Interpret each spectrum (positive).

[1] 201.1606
201.1602 : 100 (precursor)
145.1343 : 84 (C7H17N2O+ from *NCCCCCNC(C)=O)
86.0961 : 49 (C5H12N+)
128.1073 : 35 (C7H14NO+)
159.1501 : 24 (C8H19N2O+)
142.1223 : 23 (C8H16NO+ from *CCCCCNC(=O)CC)
183.1503 : 9 (C10H19N2O+)
160.1529 : 4
146.1377 : 4
184.1337 : 3 (C10H18NO2+)
Assignment: Level 2: C10H20N2O2 | [M+H]+ | CCC(=O)NCCCCCNC(C)=O. RT = 2.7 min

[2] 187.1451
187.1454 : 100 (precursor)
145.1343 : 90 (C7H17N2O+)
128.1075 : 55 (C7H14NO+ from *CCCCCNC(C)=O)
86.0964 : 46 (C5H12N+)
146.1377 : 7
169.1350 : 7 (C9H17N2O+)
129.1105 : 4
Assignment: Best structure, with high confidence: N-(5-acetamidopentyl)acetamide, CC(=O)NCCCCCNC(C)=O (C9H18N2O2, [M+H]+). Class: Carboxylic acids and derivatives. (p = 1.00). RT = 2.6 min.
Candidates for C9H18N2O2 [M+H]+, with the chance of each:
- N-(5-acetamidopentyl)acetamide, CC(=O)NCCCCCNC(C)=O: 1.00
- not listed: 0.00

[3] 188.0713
188.0712 : 100 (precursor)
146.0605 : 97 (C9H8NO+)
118.0646 : 35 (C8H8N+)
143.0743 : 24 (C10H9N+•)
144.0819 : 19 (C10H10N+)
86.0953 : 13
117.0628 : 9
147.0656 : 9
142.0644 : 8
115.0556 : 8 (C9H7+)
146.0144 : 7
168.9986 : 7
166.1382 : 6
160.0813 : 6
98.0956 : 6
170.1511 : 5
145.0321 : 5
183.0183 : 4
Assignment: Composition C11H10NO2+; not identified further. (p = 1.00). RT = 2.4 min

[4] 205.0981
188.0715 : 100 (C11H10NO2+)
146.0608 : 29 (C9H8NO+)
118.0652 : 14 (C8H8N+)
189.0743 : 12
144.0808 : 8 (C10H10N+)
159.0921 : 5 (C10H11N2+)
143.0720 : 5
205.0984 : 5 (precursor)
132.0822 : 4
Assignment: C11H12N2O2, seen as [M+H]+. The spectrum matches Tryptophan, [nH]1cc(CC(N)C(=O)O)c2ccccc12 (MSI level 2). Alternative with the same formula: O=C(O)CNCc1c[nH]c2ccccc12. RT = 2.5 min

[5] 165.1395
148.1125 : 100 (C10H14N+)
84.0807 : 19 (C5H10N+)
149.1177 : 14
165.1410 : 8 (precursor)
96.0819 : 8 (C6H10N+)
82.0654 : 5 (C5H8N+)
120.0820 : 4 (C8H10N+)
Assignment: Composition C10H17N2+; not identified further. (p = 0.99). RT = 2.4 min.
Candidates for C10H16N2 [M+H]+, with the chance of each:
- 2-(1-methylpyrrol-2-yl)piperidine, Cn1cccc1C1CCCCN1: 0.14
- not listed: 0.86

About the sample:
Organism or sample type: Homo sapiens
Acquired on: maXis
Material: stool
Clinical group: rotavirus vaccine responder
Treatment: antibiotic use: Never
Cesarean delivery: No
Extract: 90% ethanol
Project: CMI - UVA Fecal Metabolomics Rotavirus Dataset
Tags: CMI, GNPS, Fecal, Metabolomics
